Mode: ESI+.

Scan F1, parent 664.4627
- >50%: 57.0708 [C4H9+],89.0602 [C4H9O2+]
- 15-50%: 87.0446 [C4H7O2+],121.0649 [C8H9O+],133.0860 [C6H13O3+],233.1897 [C16H25O+],277.2158 [C18H29O2+]
- <15%: 90.0635,131.0702 [C6H11O3+],147.0803 [C10H11O+],165.0912 [C10H13O2+],177.1123 [C8H17O4+],234.1928,278.2192
Likely formula C34H62O11 ([M+NH4]+, ion C34H66NO11+). (p = 0.98). Retention time: 1630 s.
Candidates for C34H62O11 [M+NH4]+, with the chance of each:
  Oxtoxynol-10, CC(C)(C)CC(C)(C)c1ccc(OCCOCCOCCOCCOCCOCCOCCOCCOCCOCCO)cc1 48%
  CCCCCCCCc1ccc(OCCOCCOCCOCCOCCOCCOCCOCCOCCOCCO)cc1 10%
  not listed 42%

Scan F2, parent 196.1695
- >50%: 55.0549 [C4H7+],62.0573,69.0706 [C5H9+],74.0969 [C4H12N+],81.0703 [C6H9+],83.0859 [C6H11+],84.0810 [C5H10N+],141.0597,158.1539 [C9H20NO+ loss of C3H2],177.9688
Composition C12H22NO+; not identified further. (p = 0.96). Retention time: 1631 s.
Candidates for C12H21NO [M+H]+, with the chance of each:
  CCCCCC=CCCOCCC#N (in silico) 6%
  N-prop-2-ynylnonanamide, C#CCNC(=O)CCCCCCCC 5%
  undecanoyl cyanide, CCCCCCCCCCC(=O)C#N 5%
  not listed 84%

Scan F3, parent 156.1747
- >50%: 156.1747 [precursor]
- <15%: 55.0550 [C4H7+],58.0660 [C3H8N+ loss of C7H14],69.0705 [C5H9+ loss of C5H13N],72.0814 [C4H10N+ loss of C6H12],74.0972 [C4H12N+ loss of C6H10],83.0861 [C6H11+ loss of C4H11N],86.0969 [C5H12N+ loss of C5H10],95.0495,95.0860,102.0917,126.1277 [C8H16N+ loss of C2H6],140.1432 [C9H18N+ loss of CH4],141.1510
Composition C10H22N+; not identified further. (p = 1.00). Retention time: 1631 s.
Candidates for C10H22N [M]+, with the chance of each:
  1,1,4,4-tetramethylazepan-1-ium, CC1(C)CCC[N+](C)(C)CC1 10%
  1,1,2,2,3,3-hexamethylpyrrolidin-1-ium, CC1(C)CC[N+](C)(C)C1(C)C 4%
  not listed 86%

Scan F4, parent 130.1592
- >50%: 130.1591 [precursor]
- 15-50%: 57.0707 [C4H9+ loss of C4H11N],85.1018 [C6H13+ loss of C2H7N]
- <15%: 58.0659 [C3H8N+ loss of C5H12],72.0815 [C4H10N+ loss of C4H10],74.0972 [C4H12N+ loss of C4H8],86.1052,103.0867
Composition C8H20N+; not identified further. Class: Organonitrogen compounds. (p = 0.97). Retention time: 1633 s.

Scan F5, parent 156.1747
- >50%: 126.1277 [C8H16N+ loss of C2H6],140.1433 [C9H18N+ loss of CH4]
- 15-50%: 95.0496,100.1123 [C6H14N+ loss of C4H8],141.1513
- <15%: 55.0551,58.0660 [C3H8N+ loss of C7H14],69.0705,72.0813,74.0607,74.0970 [C4H12N+ loss of C6H10],84.0812 [C5H10N+ loss of C5H12],85.1015 [C6H13+ loss of C4H9N],90.9771,95.0861,98.0966,102.0918,102.1281,116.1434 [C7H18N+ loss of C3H4],126.0917,127.1311,141.0003
Composition C10H22N+; not identified further. (p = 0.98). Retention time: 1633 s.

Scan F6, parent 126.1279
- >50%: 58.0660 [C3H8N+ loss of C5H8]
- 15-50%: 86.0970 [C5H12N+ loss of C3H4],126.1279 [precursor]
- <15%: 84.9604
Composition C8H16N+; not identified further. Possibly formed in the source. (p = 0.98). Retention time: 1633 s.

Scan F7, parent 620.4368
- >50%: 57.0708 [C4H9+],89.0602 [C4H9O2+]
- 15-50%: 87.0446 [C4H7O2+],121.0650 [C8H9O+],133.0859 [C6H13O3+],233.1898 [C16H25O+],277.2160 [C18H29O2+]
- <15%: 131.0705 [C6H11O3+],147.0803 [C10H11O+],149.0959,165.0910 [C10H13O2+],177.1125 [C8H17O4+],209.1175,278.2188
Likely formula C32H58O10 ([M+NH4]+, ion C32H62NO10+). (p = 0.98). Retention time: 1634 s.
Candidates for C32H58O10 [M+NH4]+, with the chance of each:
  Igepal CA, CC(C)(C)CC(C)(C)c1ccc(OCCOCCOCCOCCOCCOCCOCCOCCOCCO)cc1 48%
  CCCCCCCCc1ccc(OCCOCCOCCOCCOCCOCCOCCOCCOCCO)cc1 10%
  not listed 42%

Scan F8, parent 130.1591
- >50%: 130.1591 [precursor]
- 15-50%: 57.0708 [C4H9+ loss of C4H11N],85.1017 [C6H13+ loss of C2H7N]
- <15%: 58.0659 [C3H8N+ loss of C5H12],72.0814 [C4H10N+ loss of C4H10],74.0971 [C4H12N+ loss of C4H8],75.0559,86.1051,103.0871
Composition C8H20N+; not identified further. Class: Organonitrogen compounds. (p = 0.97). Retention time: 1635 s.

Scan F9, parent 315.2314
- >50%: 135.1167 [C10H15+],193.1223 [C12H17O2+],315.2312 [precursor]
- 15-50%: 81.0705 [C6H9+],93.0704 [C7H9+],107.0859 [C8H11+],109.1015 [C8H13+],181.1221 [C11H17O2+],221.1539 [C14H21O2+ loss of C7H10],233.1535 [C15H21O2+ loss of C6H10],235.1690 [C15H23O2+ loss of C6H8],259.1690 [C17H23O2+ loss of C4H8]
- <15%: 69.0707 [C5H9+],94.0736,123.0441 [C7H7O2+],123.1173 [C9H15+],136.1203,194.1255,207.1380 [C13H19O2+],231.1377 [C15H19O2+ loss of C6H12],247.1693 [C16H23O2+ loss of C5H8],260.1729
Likely formula C21H30O2 ([M+H]+, ion C21H31O2+). (p = 0.95). Retention time: 1635 s.
Candidates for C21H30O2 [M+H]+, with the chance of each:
  delta9-Tetrahydrocannabinol, CCCCCc1cc(O)c2c(c1)OC(C)(C)C1CCC(C)=CC21 21%
  Cannabidiol, C=C(C)C1CCC(C)=CC1c1c(O)cc(CCCCC)cc1O 19%
  Isotetrahydrocannabinol, C=C(C)C1CCC2(C)CC1c1c(O)cc(CCCCC)cc1O2 4%
  C=C(C)C1CCC=C(C)C1c1c(O)cc(CCCCC)cc1O 4%
  CC=CC1CCC(C)=CC1c1c(O)cc(CCCCC)cc1O 4%
  not listed 48%

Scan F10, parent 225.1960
- >50%: 207.1854 [C13H23N2+ loss of H2O]
- 15-50%: 225.1957 [precursor]
- <15%: 69.0455 [C3H5N2+],95.0605 [C5H7N2+],208.1885
Likely formula C13H24N2O ([M+H]+, ion C13H25N2O+). (p = 0.96). Retention time: 1636 s.
Candidates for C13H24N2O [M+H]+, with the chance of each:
  1-(1H-imidazol-2-yl)decan-1-ol, CCCCCCCCCC(O)c1ncc[nH]1 36%
  1-(1H-imidazol-2-yl)decan-2-ol, CCCCCCCCC(O)Cc1ncc[nH]1 12%
  CCCCCCCCCC(O)c1cnc[nH]1 (in silico) 4%
  not listed 48%

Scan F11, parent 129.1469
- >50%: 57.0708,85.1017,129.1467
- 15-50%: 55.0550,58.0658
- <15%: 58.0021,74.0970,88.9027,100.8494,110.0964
Not annotated. Retention time: 1636 s.

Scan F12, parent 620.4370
- >50%: 57.0708 [C4H9+],89.0603 [C4H9O2+]
- 15-50%: 121.0650 [C8H9O+],133.0860 [C6H13O3+],233.1899 [C16H25O+],277.2161 [C18H29O2+]
- <15%: 87.0447 [C4H7O2+],90.0637,134.0894,147.0804 [C10H11O+],149.0964,165.0912 [C10H13O2+],177.1123 [C8H17O4+],234.1924,278.2190
Likely formula C32H58O10 ([M+NH4]+, ion C32H62NO10+). (p = 0.97). Retention time: 1636 s.
Candidates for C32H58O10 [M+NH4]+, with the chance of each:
  Igepal CA, CC(C)(C)CC(C)(C)c1ccc(OCCOCCOCCOCCOCCOCCOCCOCCOCCO)cc1 48%
  CCCCCCCCc1ccc(OCCOCCOCCOCCOCCOCCOCCOCCOCCO)cc1 10%
  not listed 42%

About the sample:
Study organism: Water
Method: in-house method, reversed-phase LC-HRMS
Material: river water passive sampler extract
